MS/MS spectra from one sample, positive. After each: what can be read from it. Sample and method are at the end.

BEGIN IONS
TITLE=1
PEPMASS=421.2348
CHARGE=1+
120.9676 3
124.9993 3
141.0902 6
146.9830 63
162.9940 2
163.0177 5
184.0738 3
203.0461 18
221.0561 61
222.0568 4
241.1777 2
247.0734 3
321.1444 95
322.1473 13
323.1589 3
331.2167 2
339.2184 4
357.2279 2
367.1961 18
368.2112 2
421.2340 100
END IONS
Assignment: The ion is C18H39NaO7P+. (p = 1.00). Eluted at 6.7 min.
Peaks:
- 321.1444 = C12H27NaO6P+
- 421.2340 = C18H39NaO7P+ (precursor)

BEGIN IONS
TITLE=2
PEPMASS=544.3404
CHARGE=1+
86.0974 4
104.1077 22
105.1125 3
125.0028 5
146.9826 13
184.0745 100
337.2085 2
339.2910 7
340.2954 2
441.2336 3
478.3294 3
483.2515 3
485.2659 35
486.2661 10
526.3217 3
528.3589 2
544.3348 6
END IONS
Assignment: The ion is C26H52NNaO7P+. (p = 0.95). Eluted at 6.9 min.
Peaks:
- 86.0974 = C5H12N+
- 104.1077 = C5H14NO+
- 146.9826 = C2H5NaO4P+
- 485.2659 = C23H43NaO7P+ loss of C3H9N
- 544.3348 = C26H52NNaO7P+ (precursor)

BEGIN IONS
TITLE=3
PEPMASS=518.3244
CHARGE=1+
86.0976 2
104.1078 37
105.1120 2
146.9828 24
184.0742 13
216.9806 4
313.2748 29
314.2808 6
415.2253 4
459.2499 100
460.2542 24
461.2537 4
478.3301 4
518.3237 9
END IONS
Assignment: Tentative: LPC 16:0 (C24H50NO7P, [M+Na]+). Branching and the place of the chain on the backbone are not determined. Eluted at 6.6 min.
Peaks:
- 86.0976 = C5H12N+
- 104.1078 = C5H14NO+
- 313.2748 = C19H37O3+
- 459.2499 = C21H41NaO7P+ loss of C3H9N
- 518.3237 = C24H50NNaO7P+ (precursor)

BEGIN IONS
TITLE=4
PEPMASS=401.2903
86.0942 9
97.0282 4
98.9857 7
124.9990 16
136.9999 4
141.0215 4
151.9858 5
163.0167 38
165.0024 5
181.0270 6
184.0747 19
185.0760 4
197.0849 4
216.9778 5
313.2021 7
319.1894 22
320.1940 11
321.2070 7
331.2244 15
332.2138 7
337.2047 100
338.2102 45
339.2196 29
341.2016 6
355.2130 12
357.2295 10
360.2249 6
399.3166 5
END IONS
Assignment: Unassigned. Eluted at 7.0 min.

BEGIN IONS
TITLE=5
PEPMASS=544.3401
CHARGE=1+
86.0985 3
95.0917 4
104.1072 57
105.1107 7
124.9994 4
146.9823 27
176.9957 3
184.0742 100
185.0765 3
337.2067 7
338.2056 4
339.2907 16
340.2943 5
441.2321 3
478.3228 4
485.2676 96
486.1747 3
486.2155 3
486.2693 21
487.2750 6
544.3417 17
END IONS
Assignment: The ion is C26H52NNaO7P+. (p = 1.00). Eluted at 6.8 min.
Peaks:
- 104.1072 = C5H14NO+
- 146.9823 = C2H5NaO4P+
- 478.3228 = C22H50NNaO6P+ loss of C4H2O
- 485.2676 = C23H43NaO7P+ loss of C3H9N
- 544.3417 = C26H52NNaO7P+ (precursor)

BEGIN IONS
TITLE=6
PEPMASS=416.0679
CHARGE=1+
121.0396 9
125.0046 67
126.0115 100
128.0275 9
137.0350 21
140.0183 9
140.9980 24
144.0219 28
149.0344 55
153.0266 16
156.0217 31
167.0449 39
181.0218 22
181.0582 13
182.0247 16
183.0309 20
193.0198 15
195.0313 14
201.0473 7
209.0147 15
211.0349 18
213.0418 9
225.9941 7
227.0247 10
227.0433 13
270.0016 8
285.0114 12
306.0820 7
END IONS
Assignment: C14H18N5O6S2+; most likely C14H17N5O6S2 as [M+H]+. No structure assigned. (p = 0.91). Eluted at 3.2 min.
Peaks:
- 121.0396 = C6H5N2O+
- 126.0115 = C4H4N3S+
- 128.0275 = C4H6N3S+
- 137.0350 = C6H5N2O2+
- 144.0219 = C4H6N3OS+
- 149.0344 = C7H5N2O2+
- 156.0217 = C5H6N3OS+
- 167.0449 = C7H7N2O3+
- 227.0247 = C7H7N4O3S+
- 270.0016 = C9H8N3O3S2+
- 285.0114 = C9H9N4O3S2+
Candidates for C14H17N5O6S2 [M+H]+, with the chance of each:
- CON=C(C(=O)NC(C(=O)O)C1NC(C(=O)O)=C(C)CS1)c1csc(N)n1 (in silico), p=6%
- CON=C(C(=O)NC1C(=O)N2C1SCC(CO)C2C(=O)O)c1csc(N)n1 (in silico), p=5%
- CON=C(C(=O)NC(C(=O)OC)C1NC(C(=O)O)=CCS1)c1csc(N)n1, p=4%
- CON=C(C(=O)NC(C(=O)O)C1NC2C(=O)OCC2CS1)c1csc(N)n1, p=3%
- not listed, p=82%

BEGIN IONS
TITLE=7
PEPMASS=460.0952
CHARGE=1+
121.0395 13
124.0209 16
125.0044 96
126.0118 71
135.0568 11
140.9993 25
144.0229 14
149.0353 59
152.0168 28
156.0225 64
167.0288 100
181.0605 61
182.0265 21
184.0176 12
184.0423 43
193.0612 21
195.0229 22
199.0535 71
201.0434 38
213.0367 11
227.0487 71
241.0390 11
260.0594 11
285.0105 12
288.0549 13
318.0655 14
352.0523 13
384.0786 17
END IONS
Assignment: The ion is C16H22N5O7S2+. Another ion of the same compound would help confirm this. (p = 0.96). Eluted at 3.0 min.
Peaks:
- 121.0395 = C6H5N2O+
- 124.0209 = C6H6NS+
- 126.0118 = C4H4N3S+
- 135.0568 = C7H7N2O+
- 144.0229 = C4H6N3OS+
- 149.0353 = C7H5N2O2+
- 152.0168 = C7H6NOS+
- 156.0225 = C5H6N3OS+
- 181.0605 = C8H9N2O3+
- 182.0265 = C8H8NO2S+
- 184.0176 = C6H6N3O2S+
- 184.0423 = C8H10NO2S+
- 193.0612 = C9H9N2O3+
- 227.0487 = C9H11N2O3S+
- 384.0786 = C14H18N5O4S2+ loss of C2H4O3

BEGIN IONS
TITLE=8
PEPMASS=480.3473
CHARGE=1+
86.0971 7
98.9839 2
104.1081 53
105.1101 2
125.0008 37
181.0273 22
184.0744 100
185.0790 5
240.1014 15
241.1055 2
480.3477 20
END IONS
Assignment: The ion is C24H51NO6P+. (p = 1.00). Eluted at 6.8 min.
Peaks:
- 86.0971 = C5H12N+
- 104.1081 = C5H14NO+
- 480.3477 = C24H51NO6P+ (precursor)

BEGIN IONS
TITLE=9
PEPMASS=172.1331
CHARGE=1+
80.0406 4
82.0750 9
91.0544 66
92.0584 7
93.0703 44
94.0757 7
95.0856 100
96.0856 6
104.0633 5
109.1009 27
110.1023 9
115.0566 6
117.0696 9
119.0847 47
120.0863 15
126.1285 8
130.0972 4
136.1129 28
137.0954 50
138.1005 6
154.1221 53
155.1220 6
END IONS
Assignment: [M+H]+ of gabapentin (C9H17NO2); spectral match. O=C(O)CC1(CN)CCCCC1. Eluted at 1.0 min.
Peaks:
- 91.0544 = C7H7+ loss of C2H11NO2
- 93.0703 = C7H9+ loss of C2H9NO2
- 95.0856 = C7H11+ loss of C2H7NO2
- 109.1009 = C8H13+ loss of CH5NO2
- 119.0847 = C9H11+ loss of 2 H2O + NH3
- 126.1285 = C8H16N+ loss of CH2O2
- 136.1129 = C9H14N+ loss of 2 H2O
- 137.0954 = C9H13O+ loss of H2O + NH3
- 154.1221 = C9H16NO+ loss of H2O

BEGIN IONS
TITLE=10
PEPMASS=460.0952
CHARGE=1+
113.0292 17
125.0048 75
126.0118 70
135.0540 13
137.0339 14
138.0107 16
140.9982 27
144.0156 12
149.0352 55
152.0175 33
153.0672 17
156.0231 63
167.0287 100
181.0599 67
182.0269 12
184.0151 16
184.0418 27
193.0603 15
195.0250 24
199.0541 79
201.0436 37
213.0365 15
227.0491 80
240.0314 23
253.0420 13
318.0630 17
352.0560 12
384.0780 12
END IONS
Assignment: The ion is C16H22N5O7S2+. Another ion of the same compound would help confirm this. (p = 0.96). Eluted at 3.1 min.
Peaks:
- 126.0118 = C4H4N3S+
- 137.0339 = C6H5N2O2+
- 149.0352 = C7H5N2O2+
- 152.0175 = C7H6NOS+
- 153.0672 = C7H9N2O2+
- 156.0231 = C5H6N3OS+
- 182.0269 = C8H8NO2S+
- 193.0603 = C9H9N2O3+
- 227.0491 = C9H11N2O3S+
- 384.0780 = C14H18N5O4S2+ loss of C2H4O3

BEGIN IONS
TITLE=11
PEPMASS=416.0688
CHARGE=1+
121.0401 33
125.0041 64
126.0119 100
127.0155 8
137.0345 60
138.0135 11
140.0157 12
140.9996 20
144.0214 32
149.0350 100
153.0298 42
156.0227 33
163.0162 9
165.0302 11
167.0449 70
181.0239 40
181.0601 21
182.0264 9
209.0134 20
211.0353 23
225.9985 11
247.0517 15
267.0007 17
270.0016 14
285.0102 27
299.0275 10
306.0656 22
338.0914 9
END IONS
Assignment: C14H18N5O6S2+; most likely C14H17N5O6S2 as [M+H]+. No structure assigned. (p = 0.94). Eluted at 2.8 min.
Peaks:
- 121.0401 = C6H5N2O+
- 126.0119 = C4H4N3S+
- 137.0345 = C6H5N2O2+
- 140.0157 = C6H6NOS+
- 149.0350 = C7H5N2O2+
- 153.0298 = C6H5N2O3+
- 156.0227 = C5H6N3OS+
- 165.0302 = C7H5N2O3+
- 167.0449 = C7H7N2O3+
- 181.0239 = C7H5N2O4+
- 181.0601 = C8H9N2O3+
- 225.9985 = C9H8NO2S2+
- 270.0016 = C9H8N3O3S2+
- 299.0275 = C10H11N4O3S2+
- 306.0656 = C12H12N5O3S+
- 338.0914 = C13H16N5O4S+ loss of CH2O2S
Candidates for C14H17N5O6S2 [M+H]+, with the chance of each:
- CON=C(C(=O)NC(C(=O)O)C1NC(C(=O)O)=C(C)CS1)c1csc(N)n1 (in silico), p=6%
- CON=C(C(=O)NC1C(=O)N2C1SCC(CO)C2C(=O)O)c1csc(N)n1 (in silico), p=5%
- CON=C(C(=O)NC(C(=O)OC)C1NC(C(=O)O)=CCS1)c1csc(N)n1, p=4%
- CON=C(C(=O)NC(C(=O)O)C1NC2C(=O)OCC2CS1)c1csc(N)n1, p=3%
- not listed, p=82%

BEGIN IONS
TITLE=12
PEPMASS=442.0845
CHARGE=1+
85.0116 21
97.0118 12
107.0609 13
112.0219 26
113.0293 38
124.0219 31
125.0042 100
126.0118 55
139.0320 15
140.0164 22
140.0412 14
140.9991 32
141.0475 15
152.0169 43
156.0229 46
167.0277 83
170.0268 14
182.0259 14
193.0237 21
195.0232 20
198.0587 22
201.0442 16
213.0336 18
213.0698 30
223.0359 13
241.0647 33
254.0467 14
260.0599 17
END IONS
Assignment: C16H20N5O6S2+; most likely C16H19N5O6S2 as [M+H]+. No structure assigned. (p = 0.98). Eluted at 3.0 min.
Peaks:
- 85.0116 = C4H5S+
- 107.0609 = C6H7N2+
- 112.0219 = C5H6NS+
- 124.0219 = C6H6NS+
- 126.0118 = C4H4N3S+
- 139.0320 = C6H7N2S+
- 140.0164 = C6H6NOS+
- 141.0475 = C6H9N2S+
- 152.0169 = C7H6NOS+
- 156.0229 = C5H6N3OS+
- 167.0277 = C7H7N2OS+
- 170.0268 = C7H8NO2S+
- 193.0237 = C8H5N2O4+
- 198.0587 = C9H12NO2S+
- 213.0698 = C9H13N2O2S+
- 241.0647 = C10H13N2O3S+

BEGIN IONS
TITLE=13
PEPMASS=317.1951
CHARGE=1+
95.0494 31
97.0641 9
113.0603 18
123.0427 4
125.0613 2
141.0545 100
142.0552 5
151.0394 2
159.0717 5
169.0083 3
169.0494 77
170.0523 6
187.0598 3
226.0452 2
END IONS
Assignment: C16H29O6+; most likely C16H28O6 as [M+H]+. No structure assigned. (p = 0.98). Eluted at 5.8 min.
Peaks:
- 95.0494 = C6H7O+
- 97.0641 = C6H9O+
- 113.0603 = C6H9O2+
- 141.0545 = C7H9O3+
- 169.0494 = C8H9O4+

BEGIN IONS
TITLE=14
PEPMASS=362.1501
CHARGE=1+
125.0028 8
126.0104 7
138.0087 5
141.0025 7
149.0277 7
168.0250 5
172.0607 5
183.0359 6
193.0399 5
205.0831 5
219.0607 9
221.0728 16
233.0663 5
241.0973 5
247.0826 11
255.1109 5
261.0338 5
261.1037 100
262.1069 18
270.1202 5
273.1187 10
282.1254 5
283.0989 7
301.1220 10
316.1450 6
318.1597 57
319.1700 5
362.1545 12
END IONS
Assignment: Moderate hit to Levofloxacin, CC1COc2c(N3CCN(C)CC3)c(F)cc3c(=O)c(C(=O)O)cn1c23; C18H20FN3O4 as [M+H]+. The formula is firmer than the structure. Eluted at 3.1 min.
Peaks:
- 219.0607 = C16H8F+
- 221.0728 = C11H10FN2O2+
- 316.1450 = C17H19FN3O2+ loss of CH2O2
- 318.1597 = C17H21FN3O2+ loss of CO2
- 362.1545 = C18H21FN3O4+ (precursor)

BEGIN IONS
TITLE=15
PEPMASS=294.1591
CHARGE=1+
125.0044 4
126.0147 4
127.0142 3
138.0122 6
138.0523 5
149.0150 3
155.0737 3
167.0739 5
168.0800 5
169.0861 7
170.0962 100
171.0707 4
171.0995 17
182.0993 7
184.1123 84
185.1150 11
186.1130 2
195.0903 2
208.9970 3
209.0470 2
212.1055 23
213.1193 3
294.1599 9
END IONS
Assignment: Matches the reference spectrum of ondansetron. Formula C18H19N3O, ion [M+H]+, structure Cc1nccn1CC1CCc2c(c3ccccc3n2C)C1=O. Stereochemistry is not determined. Eluted at 3.5 min.
Peaks:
- 168.0800 = C12H10N+
- 170.0962 = C12H12N+
- 184.1123 = C13H14N+
- 212.1055 = C14H14NO+ loss of C4H6N2
- 294.1599 = C18H20N3O+ (precursor)

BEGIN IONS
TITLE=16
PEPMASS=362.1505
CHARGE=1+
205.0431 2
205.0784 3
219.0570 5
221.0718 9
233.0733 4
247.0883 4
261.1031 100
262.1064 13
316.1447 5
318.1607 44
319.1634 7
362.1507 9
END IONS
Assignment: Neutral formula C18H20FN3O4 ([M+H]+); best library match Levofloxacin, SMILES CC1COc2c(N3CCN(C)CC3)c(F)cc3c(=O)c(C(=O)O)cn1c23. A positional isomer or stereoisomer could give the same spectrum. Eluted at 2.9 min.
Peaks:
- 205.0784 = C11H10FN2O+
- 219.0570 = C11H8FN2O2+
- 221.0718 = C11H10FN2O2+
- 316.1447 = C17H19FN3O2+ loss of CH2O2
- 318.1607 = C17H21FN3O2+ loss of CO2
- 362.1507 = C18H21FN3O4+ (precursor)

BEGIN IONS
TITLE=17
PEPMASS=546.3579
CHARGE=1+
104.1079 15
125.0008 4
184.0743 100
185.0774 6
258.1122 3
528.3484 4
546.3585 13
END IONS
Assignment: [M+H]+ of LPC 20:3, C28H52NO7P (rule-based lipid annotation). The chain is known only by its carbons and double bonds. Eluted at 6.6 min.
Peaks:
- 104.1079 = C5H14NO+
- 546.3585 = C28H53NO7P+ (precursor)

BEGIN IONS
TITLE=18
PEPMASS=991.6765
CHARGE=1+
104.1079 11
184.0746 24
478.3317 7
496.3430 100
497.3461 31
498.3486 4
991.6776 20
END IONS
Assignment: The ion is C48H101N2O14P2+. (p = 0.98). Eluted at 6.6 min.
Peaks:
- 104.1079 = C5H14NO+
- 991.6776 = C48H101N2O14P2+ (precursor)

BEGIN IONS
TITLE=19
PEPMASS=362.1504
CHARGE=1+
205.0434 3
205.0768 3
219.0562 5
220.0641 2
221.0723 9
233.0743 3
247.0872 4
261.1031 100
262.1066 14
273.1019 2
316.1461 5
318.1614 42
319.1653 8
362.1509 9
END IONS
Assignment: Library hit: Levofloxacin; C18H20FN3O4; [M+H]+; CC1COc2c(N3CCN(C)CC3)c(F)cc3c(=O)c(C(=O)O)cn1c23. Eluted at 2.9 min.
Peaks:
- 205.0768 = C11H10FN2O+
- 219.0562 = C11H8FN2O2+
- 221.0723 = C11H10FN2O2+
- 316.1461 = C17H19FN3O2+ loss of CH2O2
- 318.1614 = C17H21FN3O2+ loss of CO2
- 362.1509 = C18H21FN3O4+ (precursor)

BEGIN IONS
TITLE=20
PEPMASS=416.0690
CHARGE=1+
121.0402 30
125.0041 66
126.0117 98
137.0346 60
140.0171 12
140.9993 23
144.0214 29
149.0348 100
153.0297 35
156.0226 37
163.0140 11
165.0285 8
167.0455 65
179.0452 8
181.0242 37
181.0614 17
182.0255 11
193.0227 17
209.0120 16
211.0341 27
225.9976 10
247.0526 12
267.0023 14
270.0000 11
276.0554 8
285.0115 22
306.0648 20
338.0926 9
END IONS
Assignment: C14H18N5O6S2+; most likely C14H17N5O6S2 as [M+H]+. No structure assigned. (p = 0.95). Eluted at 2.9 min.
Peaks:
- 121.0402 = C6H5N2O+
- 126.0117 = C4H4N3S+
- 137.0346 = C6H5N2O2+
- 140.0171 = C6H6NOS+
- 149.0348 = C7H5N2O2+
- 153.0297 = C6H5N2O3+
- 156.0226 = C5H6N3OS+
- 167.0455 = C7H7N2O3+
- 179.0452 = C8H7N2O3+
- 181.0242 = C7H5N2O4+
- 181.0614 = C8H9N2O3+
- 285.0115 = C9H9N4O3S2+
- 306.0648 = C12H12N5O3S+
- 338.0926 = C13H16N5O4S+ loss of CH2O2S
Candidates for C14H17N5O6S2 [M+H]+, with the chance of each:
- CON=C(C(=O)NC(C(=O)O)C1NC(C(=O)O)=C(C)CS1)c1csc(N)n1 (in silico), p=6%
- CON=C(C(=O)NC1C(=O)N2C1SCC(CO)C2C(=O)O)c1csc(N)n1 (in silico), p=5%
- CON=C(C(=O)NC(C(=O)OC)C1NC(C(=O)O)=CCS1)c1csc(N)n1, p=4%
- CON=C(C(=O)NC(C(=O)O)C1NC2C(=O)OCC2CS1)c1csc(N)n1, p=3%
- not listed, p=82%

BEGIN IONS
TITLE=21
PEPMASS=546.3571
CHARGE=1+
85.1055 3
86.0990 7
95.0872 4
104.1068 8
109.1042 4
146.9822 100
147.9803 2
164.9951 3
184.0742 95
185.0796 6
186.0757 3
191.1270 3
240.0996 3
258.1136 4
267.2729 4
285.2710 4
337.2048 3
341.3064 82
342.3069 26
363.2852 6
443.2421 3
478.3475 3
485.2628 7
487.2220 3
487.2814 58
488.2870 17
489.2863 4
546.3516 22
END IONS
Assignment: The ion is C26H54NNaO7P+. (p = 1.00). Eluted at 7.1 min.
Peaks:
- 104.1068 = C5H14NO+
- 146.9822 = C2H5NaO4P+
- 341.3064 = C21H41O3+
- 487.2814 = C23H45NaO7P+ loss of C3H9N
- 546.3516 = C26H54NNaO7P+ (precursor)

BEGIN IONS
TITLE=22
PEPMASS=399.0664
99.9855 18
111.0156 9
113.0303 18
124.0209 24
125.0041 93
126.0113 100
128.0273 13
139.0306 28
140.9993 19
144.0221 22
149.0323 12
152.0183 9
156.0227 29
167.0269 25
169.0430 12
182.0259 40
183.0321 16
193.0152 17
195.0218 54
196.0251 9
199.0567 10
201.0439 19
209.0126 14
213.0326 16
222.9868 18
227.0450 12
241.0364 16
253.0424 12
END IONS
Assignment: No annotation. Eluted at 3.7 min.

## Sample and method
Organism: Homo sapiens
Mass spectrometer: maXis
Material: plasma
Data set: S aureus infection biomarkers
Keywords: GNPS, Metabolomics, plasma, human
Repository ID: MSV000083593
